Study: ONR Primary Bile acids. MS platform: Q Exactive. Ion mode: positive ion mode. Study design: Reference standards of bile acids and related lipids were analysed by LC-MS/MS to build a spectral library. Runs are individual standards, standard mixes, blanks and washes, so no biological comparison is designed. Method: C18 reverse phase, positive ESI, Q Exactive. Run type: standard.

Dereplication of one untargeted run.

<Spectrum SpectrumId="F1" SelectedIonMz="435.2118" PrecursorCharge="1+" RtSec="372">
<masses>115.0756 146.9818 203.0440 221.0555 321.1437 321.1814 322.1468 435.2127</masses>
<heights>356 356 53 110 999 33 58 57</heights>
<ion>"C6H11O2+" "C2H5NaO4P+" "C6H13NaO4P+" "C6H15NaO5P+" "C12H27NaO6P+" "" "" "C18H37NaO8P+ precursor"</ion>
</Spectrum>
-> Likely formula C18H37O8P ([M+Na]+, ion C18H37NaO8P+). (p = 0.98).
Possible structures for C18H37O8P [M+Na]+ (probability): bis(2-butoxyethyl) 2-(4-oxobutoxy)ethyl phosphate, CCCCOCCOP(=O)(OCCOCCCC)OCCOCCCC=O: 0.11; CCCCOCCOP(=O)(OCCOCCCC)OCCOC(=O)CCC (in silico): 0.08; CCCCOCCOP(=O)(OCCOCCCC)OCCOC(=O)C(C)C (in silico): 0.03; none of these: 0.78

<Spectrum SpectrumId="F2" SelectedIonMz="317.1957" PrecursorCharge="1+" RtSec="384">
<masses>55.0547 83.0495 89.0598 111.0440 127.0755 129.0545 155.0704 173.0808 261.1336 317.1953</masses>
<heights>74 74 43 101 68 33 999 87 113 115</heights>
<ion>"C4H7+" "C5H7O+" "C4H9O2+" "C6H7O2+" "C7H11O2+" "" "C8H11O3+" "C8H13O4+" "C12H21O6+" "C16H29O6+ precursor"</ion>
</Spectrum>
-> Tentative composition C16H29O6+. (p = 0.81)

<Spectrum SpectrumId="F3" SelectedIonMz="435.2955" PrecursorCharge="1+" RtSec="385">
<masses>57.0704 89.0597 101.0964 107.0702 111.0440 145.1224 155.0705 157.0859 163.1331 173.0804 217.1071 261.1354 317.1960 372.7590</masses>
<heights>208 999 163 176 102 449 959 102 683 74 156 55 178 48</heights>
<ion>"C4H9+" "C4H9O2+" "C6H13O+" "C4H11O3+" "C6H7O2+" "C8H17O2+" "C8H11O3+" "C8H13O3+" "C8H19O3+" "C8H13O4+" "C10H17O5+" "" "C16H29O6+" ""</ion>
</Spectrum>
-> [M+H]+, C22H42O8, CCCCOCCOCCOC(=O)CCCCC(=O)OCCOCCOCCCC, Bis[2-(2-butoxyethoxy)ethyl] hexandioate [level 2] Regioisomers cannot be ruled out by MS2.

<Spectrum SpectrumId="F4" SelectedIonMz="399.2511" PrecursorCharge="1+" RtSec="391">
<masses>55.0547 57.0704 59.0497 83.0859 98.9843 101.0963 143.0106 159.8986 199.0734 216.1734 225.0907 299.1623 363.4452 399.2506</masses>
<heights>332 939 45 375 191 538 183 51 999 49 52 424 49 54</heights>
<ion>"C4H7+" "C4H9+" "C3H7O+" "C6H11+" "H4O4P+" "C6H13O+" "C2H8O5P+" "" "C6H16O5P+" "" "" "C12H28O6P+" "" "C18H40O7P+ precursor"</ion>
</Spectrum>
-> [M+H]+ of C18H39O7P: Tri(butoxyethyl)phosphate, CCCCOCCOP(=O)(OCCOCCCC)OCCOCCCC. Likely class: Organic phosphoric acids and derivatives. (p = 0.97).
Possible structures for C18H39O7P [M+H]+ (probability): Tri(butoxyethyl)phosphate, CCCCOCCOP(=O)(OCCOCCCC)OCCOCCCC: 0.97; none of these: 0.03

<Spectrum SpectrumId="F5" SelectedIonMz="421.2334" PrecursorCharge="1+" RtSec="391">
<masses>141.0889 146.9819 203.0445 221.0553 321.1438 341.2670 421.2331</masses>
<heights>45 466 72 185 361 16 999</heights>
<ion>"C6H14NaO2+" "C2H5NaO4P+" "C6H13NaO4P+" "C6H15NaO5P+" "C12H27NaO6P+" "" "C18H39NaO7P+ precursor"</ion>
</Spectrum>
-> Likely formula C18H39O7P ([M+Na]+, ion C18H39NaO7P+). Likely class: Organic phosphoric acids and derivatives. (p = 1.00).
Possible structures for C18H39O7P [M+Na]+ (probability): Tri(butoxyethyl)phosphate, CCCCOCCOP(=O)(OCCOCCCC)OCCOCCCC: 0.17; none of these: 0.83

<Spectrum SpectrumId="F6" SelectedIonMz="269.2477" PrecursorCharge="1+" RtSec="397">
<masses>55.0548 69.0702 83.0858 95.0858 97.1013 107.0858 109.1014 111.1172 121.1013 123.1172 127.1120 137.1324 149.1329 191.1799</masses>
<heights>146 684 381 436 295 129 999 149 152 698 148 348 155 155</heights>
<ion>"C4H7+" "C5H9+" "C6H11+" "C7H11+" "C7H13+" "C8H11+" "C8H13+" "C8H15+" "C9H13+" "C9H15+" "C8H15O+" "C10H17+" "" "C14H23+"</ion>
</Spectrum>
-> Likely formula C17H32O2 ([M+H]+, ion C17H33O2+). (p = 0.85).
Possible structures for C17H32O2 [M+H]+ (probability): CC(O)CC1C(C)(O)CCC2C(C)(C)CCCC21C: 0.16; none of these: 0.84

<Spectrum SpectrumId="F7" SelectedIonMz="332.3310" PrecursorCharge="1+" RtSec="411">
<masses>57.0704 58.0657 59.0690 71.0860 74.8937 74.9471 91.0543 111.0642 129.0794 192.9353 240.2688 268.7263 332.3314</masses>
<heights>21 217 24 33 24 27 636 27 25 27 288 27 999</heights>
<ion>"" "C3H8N+" "" "C5H11+" "" "" "C7H7+" "" "" "" "C16H34N+" "" "C23H42N+ precursor"</ion>
</Spectrum>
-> Benzyl-dimethyl-tetradecylammonium, CCCCCCCCCCCCCC[N+](C)(C)Cc1ccccc1 or a close isomer (C23H42N, [M]+). Likely class: Benzene and substituted derivatives. (p = 0.95).
Possible structures for C23H42N [M]+ (probability): Benzyl-dimethyl-tetradecylammonium, CCCCCCCCCCCCCC[N+](C)(C)Cc1ccccc1: 0.95; none of these: 0.05

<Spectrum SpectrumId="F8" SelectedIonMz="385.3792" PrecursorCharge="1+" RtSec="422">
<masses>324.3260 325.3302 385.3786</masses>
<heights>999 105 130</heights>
<ion>"C21H42NO+" "" "C23H49N2O2+ precursor"</ion>
</Spectrum>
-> Likely formula C23H48N2O2 ([M+H]+, ion C23H49N2O2+). (p = 0.93).
Possible structures for C23H48N2O2 [M+H]+ (probability): N,N-dimethyl-3-(octadecanoylamino)propan-1-amine oxide, CCCCCCCCCCCCCCCCCC(=O)NCCC[N+](C)(C)[O-]: 0.21; none of these: 0.79

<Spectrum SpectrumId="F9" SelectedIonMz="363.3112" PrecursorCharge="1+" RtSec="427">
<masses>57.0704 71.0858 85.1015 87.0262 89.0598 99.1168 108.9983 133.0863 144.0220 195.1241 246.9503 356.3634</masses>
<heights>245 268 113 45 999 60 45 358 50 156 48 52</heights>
<ion>"C4H9+" "C5H11+" "C6H13+" "" "" "C7H15+" "" "" "" "" "" ""</ion>
</Spectrum>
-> Level 3: C20H42O5 | [M+H]+ | 3,6,9,12-Tetraoxatetracosan-1-ol or isomer | CCCCCCCCCCCCOCCOCCOCCOCCO Chain, branch and double-bond positions are not determined.

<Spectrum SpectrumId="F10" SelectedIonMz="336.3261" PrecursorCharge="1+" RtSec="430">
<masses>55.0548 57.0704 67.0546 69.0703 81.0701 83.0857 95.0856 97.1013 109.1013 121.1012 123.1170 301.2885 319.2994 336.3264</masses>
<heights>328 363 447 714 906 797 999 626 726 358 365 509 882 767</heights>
<ion>"C4H7+" "C4H9+" "C5H7+" "C5H9+" "C6H9+" "C6H11+" "C7H11+" "C7H13+" "C8H13+" "C9H13+" "C9H15+" "C22H37+" "C22H39O+" "C22H42NO+ precursor"</ion>
</Spectrum>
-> Likely formula C22H41NO ([M+H]+, ion C22H42NO+). (p = 0.93)

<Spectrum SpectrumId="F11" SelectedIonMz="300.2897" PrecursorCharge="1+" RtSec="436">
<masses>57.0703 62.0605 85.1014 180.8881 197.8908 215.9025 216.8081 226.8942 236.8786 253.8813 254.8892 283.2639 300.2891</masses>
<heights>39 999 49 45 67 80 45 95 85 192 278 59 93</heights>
<ion>"" "C2H8NO+" "C6H13+" "" "" "" "" "" "" "" "" "C18H35O2+" "C18H38NO2+ precursor"</ion>
</Spectrum>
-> Level 3: NAE 16:0 | C18H37NO2 | [M+H]+. The spectrum gives chain length, not branching or attachment site.

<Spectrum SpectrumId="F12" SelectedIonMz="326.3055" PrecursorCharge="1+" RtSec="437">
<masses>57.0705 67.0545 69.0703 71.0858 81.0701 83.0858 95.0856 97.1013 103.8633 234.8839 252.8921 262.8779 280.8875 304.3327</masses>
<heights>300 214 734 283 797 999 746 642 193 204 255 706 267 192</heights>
<ion>"C4H9+" "C5H7+" "C5H9+" "C5H11+" "C6H9+" "C6H11+" "C7H11+" "C7H13+" "" "" "" "" "" ""</ion>
</Spectrum>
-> Composition C20H40NO2+; not identified further. (p = 1.00)

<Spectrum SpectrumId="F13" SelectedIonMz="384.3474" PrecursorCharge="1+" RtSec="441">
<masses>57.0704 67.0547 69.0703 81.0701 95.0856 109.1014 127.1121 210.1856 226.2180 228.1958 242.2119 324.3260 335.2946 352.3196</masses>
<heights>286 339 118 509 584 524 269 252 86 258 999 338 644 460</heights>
<ion>"C4H9+" "C5H7+" "C5H9+" "C6H9+" "C7H11+" "C8H13+" "C8H15O+" "C13H24NO+" "" "C13H26NO2+" "C14H28NO2+" "C21H42NO+" "C22H39O2+" ""</ion>
</Spectrum>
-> Composition C23H46NO3+; not identified further. (p = 0.99)

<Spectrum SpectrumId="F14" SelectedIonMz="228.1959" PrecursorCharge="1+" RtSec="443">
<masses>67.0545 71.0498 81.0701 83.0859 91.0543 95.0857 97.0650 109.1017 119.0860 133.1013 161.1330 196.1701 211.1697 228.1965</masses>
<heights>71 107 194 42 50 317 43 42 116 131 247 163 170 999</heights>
<ion>"C5H7+" "C4H7O+" "C6H9+" "C6H11+" "C7H7+" "C7H11+" "C6H9O+" "C8H13+" "C9H11+" "C10H13+" "C12H17+" "C12H22NO+" "C13H23O2+" "C13H26NO2+ precursor"</ion>
</Spectrum>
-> Composition C13H26NO2+; not identified further. (p = 1.00)

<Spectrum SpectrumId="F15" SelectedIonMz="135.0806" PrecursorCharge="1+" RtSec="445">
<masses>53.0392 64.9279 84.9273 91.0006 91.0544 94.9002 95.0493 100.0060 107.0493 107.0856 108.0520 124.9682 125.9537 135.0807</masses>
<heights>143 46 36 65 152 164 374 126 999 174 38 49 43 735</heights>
<ion>"C4H5+" "" "" "" "C7H7+" "" "C6H7O+" "" "C7H7O+" "C8H11+" "" "" "" "C9H11O+ precursor"</ion>
</Spectrum>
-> Composition C9H11O+; not identified further. Likely class: Phenol ethers. (p = 1.00)

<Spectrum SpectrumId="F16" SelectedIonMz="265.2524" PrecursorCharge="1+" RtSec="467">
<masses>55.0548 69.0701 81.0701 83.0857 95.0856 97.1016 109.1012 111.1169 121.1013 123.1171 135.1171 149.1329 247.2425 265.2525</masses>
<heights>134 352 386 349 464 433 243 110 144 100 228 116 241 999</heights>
<ion>"C4H7+" "C5H9+" "C6H9+" "C6H11+" "C7H11+" "C7H13+" "C8H13+" "C8H15+" "C9H13+" "C9H15+" "C10H15+" "C11H17+" "C18H31+" "C18H33O+ precursor"</ion>
</Spectrum>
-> Composition C18H33O+; not identified further. Likely class: Fatty Acyls. (p = 1.00)

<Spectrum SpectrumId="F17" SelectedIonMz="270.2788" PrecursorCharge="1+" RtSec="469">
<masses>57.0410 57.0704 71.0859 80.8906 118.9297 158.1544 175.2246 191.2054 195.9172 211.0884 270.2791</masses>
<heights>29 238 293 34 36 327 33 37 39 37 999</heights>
<ion>"" "C4H9+" "C5H11+" "" "" "C9H20NO+" "" "" "" "" "C17H36NO+ precursor"</ion>
</Spectrum>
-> Likely formula C17H35NO ([M+H]+, ion C17H36NO+). (p = 0.95).
Possible structures for C17H35NO [M+H]+ (probability): N,N-bis(2-ethylhexyl)formamide, CCCCC(CC)CN(C=O)CC(CC)CCCC: 0.28; N,N-dioctylformamide, CCCCCCCCN(C=O)CCCCCCCC: 0.06; N-octylnonanamide, CCCCCCCCNC(=O)CCCCCCCC: 0.04; none of these: 0.62

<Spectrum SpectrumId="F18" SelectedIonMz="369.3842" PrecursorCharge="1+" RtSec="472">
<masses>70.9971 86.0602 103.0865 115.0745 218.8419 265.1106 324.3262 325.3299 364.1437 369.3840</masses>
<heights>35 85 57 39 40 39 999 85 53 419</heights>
<ion>"" "C4H8NO+" "C4H11N2O+" "" "" "" "C21H42NO+" "" "" "C23H49N2O+ precursor"</ion>
</Spectrum>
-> Composition C23H49N2O+; not identified further. (p = 0.99).
Possible structures for C23H48N2O [M+H]+ (probability): Stearamidopropyl dimethylamine, CCCCCCCCCCCCCCCCCC(=O)NCCCN(C)C: 0.27; N-[3-(dimethylamino)propyl]-16-methylheptadecanamide, CC(C)CCCCCCCCCCCCCCC(=O)NCCCN(C)C: 0.04; none of these: 0.69

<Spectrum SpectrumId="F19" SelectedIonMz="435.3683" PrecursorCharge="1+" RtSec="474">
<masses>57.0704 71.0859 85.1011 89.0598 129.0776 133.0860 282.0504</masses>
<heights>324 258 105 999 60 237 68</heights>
<ion>"C4H9+" "C5H11+" "C6H13+" "" "" "" ""</ion>
</Spectrum>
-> Likely formula C24H50O6 ([M+H]+, ion C24H51O6+). Likely class: Organooxygen compounds. (p = 0.99).
Possible structures for C24H50O6 [M+H]+ (probability): CCCCCCCCCCCCCCOCCOCCOCCOCCOCCO: 0.49; none of these: 0.51

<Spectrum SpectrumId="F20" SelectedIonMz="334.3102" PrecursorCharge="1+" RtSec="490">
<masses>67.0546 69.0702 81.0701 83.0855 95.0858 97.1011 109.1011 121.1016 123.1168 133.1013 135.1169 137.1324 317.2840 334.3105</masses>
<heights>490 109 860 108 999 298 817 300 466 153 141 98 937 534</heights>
<ion>"C5H7+" "C5H9+" "C6H9+" "C6H11+" "C7H11+" "C7H13+" "C8H13+" "C9H13+" "C9H15+" "C10H13+" "C10H15+" "C10H17+" "C22H37O+" "C22H40NO+ precursor"</ion>
</Spectrum>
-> Composition C22H40NO+; not identified further. (p = 1.00)

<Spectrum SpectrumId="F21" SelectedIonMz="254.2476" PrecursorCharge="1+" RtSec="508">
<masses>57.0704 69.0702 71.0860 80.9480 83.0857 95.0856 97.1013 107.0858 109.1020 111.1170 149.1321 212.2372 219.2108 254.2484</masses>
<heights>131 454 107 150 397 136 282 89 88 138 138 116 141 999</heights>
<ion>"C4H9+" "C5H9+" "C5H11+" "" "C6H11+" "C7H11+" "C7H13+" "C8H11+" "C8H13+" "C8H15+" "" "C14H30N+" "C16H27+" "C16H32NO+ precursor"</ion>
</Spectrum>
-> Composition C16H32NO+; not identified further. (p = 1.00)

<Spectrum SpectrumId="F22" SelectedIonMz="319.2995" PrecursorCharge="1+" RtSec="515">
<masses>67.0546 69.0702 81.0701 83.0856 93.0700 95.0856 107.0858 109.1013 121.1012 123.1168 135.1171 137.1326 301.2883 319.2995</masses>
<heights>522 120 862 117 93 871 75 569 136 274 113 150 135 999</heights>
<ion>"C5H7+" "C5H9+" "C6H9+" "C6H11+" "C7H9+" "C7H11+" "C8H11+" "C8H13+" "C9H13+" "C9H15+" "C10H15+" "C10H17+" "C22H37+" "C22H39O+ precursor"</ion>
</Spectrum>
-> Composition C22H39O+; not identified further. Likely class: Fatty Acyls. (p = 1.00)

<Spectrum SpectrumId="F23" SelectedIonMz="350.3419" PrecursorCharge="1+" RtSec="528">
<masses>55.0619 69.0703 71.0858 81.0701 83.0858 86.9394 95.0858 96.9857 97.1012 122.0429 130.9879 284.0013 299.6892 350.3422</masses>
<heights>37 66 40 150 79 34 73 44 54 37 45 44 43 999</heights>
<ion>"" "C5H9+" "C5H11+" "C6H9+" "C6H11+" "" "C7H11+" "" "C7H13+" "" "" "" "" "C23H44NO+ precursor"</ion>
</Spectrum>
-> Composition C23H44NO+; not identified further. (p = 0.98)

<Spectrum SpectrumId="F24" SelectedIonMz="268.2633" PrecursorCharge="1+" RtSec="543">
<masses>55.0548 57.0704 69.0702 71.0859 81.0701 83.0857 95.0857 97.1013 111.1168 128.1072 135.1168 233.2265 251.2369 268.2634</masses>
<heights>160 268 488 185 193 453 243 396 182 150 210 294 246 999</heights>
<ion>"C4H7+" "C4H9+" "C5H9+" "C5H11+" "C6H9+" "C6H11+" "C7H11+" "C7H13+" "C8H15+" "C7H14NO+" "C10H15+" "C17H29+" "C17H31O+" "C17H34NO+ precursor"</ion>
</Spectrum>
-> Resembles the [M+H]+ spectrum of FA 18:1 amide (m/z 282.2791); the precursor differs by -CH2. Formula C17H33NO, [M+H]+. Most simply one CH2 fewer (demethylated form or lower homolog), position undetermined. The formula is firmer than the structure.

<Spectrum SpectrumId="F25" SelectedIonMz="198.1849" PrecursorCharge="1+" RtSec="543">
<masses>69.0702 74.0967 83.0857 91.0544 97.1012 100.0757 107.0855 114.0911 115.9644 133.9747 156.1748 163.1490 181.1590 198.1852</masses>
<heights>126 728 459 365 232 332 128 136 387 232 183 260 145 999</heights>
<ion>"C5H9+" "C4H12N+" "C6H11+" "C7H7+" "C7H13+" "C5H10NO+" "C8H11+" "C6H12NO+" "" "" "C10H22N+" "C12H19+" "C12H21O+" "C12H24NO+ precursor"</ion>
</Spectrum>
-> Composition C12H24NO+; not identified further. (p = 0.99)

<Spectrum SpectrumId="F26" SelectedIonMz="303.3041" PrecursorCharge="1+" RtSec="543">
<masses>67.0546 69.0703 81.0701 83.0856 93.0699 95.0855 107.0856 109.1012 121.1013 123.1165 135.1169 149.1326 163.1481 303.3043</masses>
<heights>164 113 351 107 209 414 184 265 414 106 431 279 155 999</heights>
<ion>"C5H7+" "C5H9+" "C6H9+" "C6H11+" "C7H9+" "C7H11+" "C8H11+" "C8H13+" "C9H13+" "C9H15+" "C10H15+" "C11H17+" "C12H19+" "C22H39+ precursor"</ion>
</Spectrum>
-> Composition C22H39+; not identified further. (p = 0.98).
Possible structures for C22H40O [M+H-H2O]+ (probability): 2-ethyl-3-[(2Z,5Z)-octadeca-2,5-dienyl]oxirane, CCCCCCCCCCCCC=CCC=CCC1OC1CC: 0.05; CCC=CCC=CCC=CC(O)CCCCCCCCCCC (in silico): 0.03; 2-dodecyl-3-[(2Z,5Z)-octa-2,5-dienyl]oxirane, CCC=CCC=CCC1OC1CCCCCCCCCCCC: 0.03; none of these: 0.89

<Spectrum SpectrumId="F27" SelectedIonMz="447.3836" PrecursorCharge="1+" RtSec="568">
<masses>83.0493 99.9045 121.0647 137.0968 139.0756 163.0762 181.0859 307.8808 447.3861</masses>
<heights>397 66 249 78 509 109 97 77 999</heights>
<ion>"C5H7O+" "" "C8H9O+" "C9H13O+" "C8H11O2+" "C10H11O2+" "C10H13O3+" "" "C29H51O3+ precursor"</ion>
</Spectrum>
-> Likely formula C29H50O3 ([M+H]+, ion C29H51O3+). (p = 0.95).
Possible structures for C29H50O3 [M+H]+ (probability): CC1=C(C)C(=O)C2(CCC(C)CCCC(C)CCCC(C)CCCC(C)C)OC2(C)C1=O: 0.18; CC1=C(C)C2=C(CCC(C)(CCCC(C)CCCC(C)CCCC(C)C)O2)C(C)(O)C1=O: 0.12; CC1=C(C)C(C)(O)C(=O)C2=C1OC(C)(CCCC(C)CCCC(C)CCCC(C)C)CC2: 0.07; none of these: 0.63

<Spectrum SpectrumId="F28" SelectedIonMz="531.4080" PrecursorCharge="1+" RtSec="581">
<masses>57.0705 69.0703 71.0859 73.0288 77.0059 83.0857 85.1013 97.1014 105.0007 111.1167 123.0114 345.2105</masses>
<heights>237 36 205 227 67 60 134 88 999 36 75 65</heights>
<ion>"" "" "C5H11+" "C3H5O2+" "C2H5OS+" "C6H11+" "C6H13+" "C7H13+" "C3H5O2S+" "C8H15+" "C3H7O3S+" "C18H33O4S+"</ion>
</Spectrum>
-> C30H58O5S, [M+H]+: CCCCCCCCCCCCOC(=O)CCSCCC(=O)OCCCCCCC(O)CCCCC or an isomer (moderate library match). The spectrum does not place double bonds or branches.

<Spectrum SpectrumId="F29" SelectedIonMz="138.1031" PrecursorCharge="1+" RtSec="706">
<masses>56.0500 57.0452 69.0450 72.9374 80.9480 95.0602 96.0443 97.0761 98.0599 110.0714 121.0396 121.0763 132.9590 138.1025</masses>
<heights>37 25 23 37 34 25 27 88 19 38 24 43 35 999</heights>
<ion>"C3H6N+" "C2H5N2+" "C3H5N2+" "" "" "C5H7N2+" "" "C5H9N2+" "" "C5H8N3+" "" "C7H9N2+" "" "C7H12N3+ precursor"</ion>
</Spectrum>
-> Composition C7H12N3+; not identified further. (p = 0.99)

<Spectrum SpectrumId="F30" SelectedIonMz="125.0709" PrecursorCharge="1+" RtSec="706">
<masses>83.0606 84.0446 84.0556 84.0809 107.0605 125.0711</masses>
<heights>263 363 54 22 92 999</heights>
<ion>"C4H7N2+" "C4H6NO+" "" "" "C6H7N2+" "C6H9N2O+ precursor"</ion>
</Spectrum>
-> Composition C6H9N2O+; not identified further. (p = 1.00)

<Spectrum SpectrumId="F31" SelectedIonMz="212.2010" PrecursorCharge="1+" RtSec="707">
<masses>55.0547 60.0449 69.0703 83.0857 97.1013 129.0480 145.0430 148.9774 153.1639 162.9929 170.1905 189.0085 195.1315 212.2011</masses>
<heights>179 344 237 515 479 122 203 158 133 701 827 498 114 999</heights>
<ion>"C4H7+" "C2H6NO+" "C5H9+" "C6H11+" "C7H13+" "" "" "" "C11H21+" "" "C11H24N+" "" "" "C13H26NO+ precursor"</ion>
</Spectrum>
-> Composition C13H26NO+; not identified further. (p = 1.00)

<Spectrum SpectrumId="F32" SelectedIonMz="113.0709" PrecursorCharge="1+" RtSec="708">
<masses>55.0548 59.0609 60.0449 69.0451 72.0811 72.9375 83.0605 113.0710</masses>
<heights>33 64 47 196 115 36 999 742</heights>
<ion>"" "C2H7N2+" "C2H6NO+" "C3H5N2+" "" "" "C4H7N2+" "C5H9N2O+ precursor"</ion>
</Spectrum>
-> Composition C5H9N2O+; not identified further. (p = 1.00).
Possible structures for C5H8N2O [M+H]+ (probability): OCCn1ccnc1: 0.14; none of these: 0.86

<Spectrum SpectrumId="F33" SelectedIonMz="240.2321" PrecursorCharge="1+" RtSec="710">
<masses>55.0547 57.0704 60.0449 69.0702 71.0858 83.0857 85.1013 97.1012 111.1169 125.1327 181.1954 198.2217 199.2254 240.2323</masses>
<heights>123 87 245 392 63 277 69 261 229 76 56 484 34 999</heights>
<ion>"C4H7+" "C4H9+" "C2H6NO+" "C5H9+" "C5H11+" "C6H11+" "C6H13+" "C7H13+" "C8H15+" "C9H17+" "C13H25+" "C13H28N+" "" "C15H30NO+ precursor"</ion>
</Spectrum>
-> Composition C15H30NO+; not identified further. (p = 1.00)
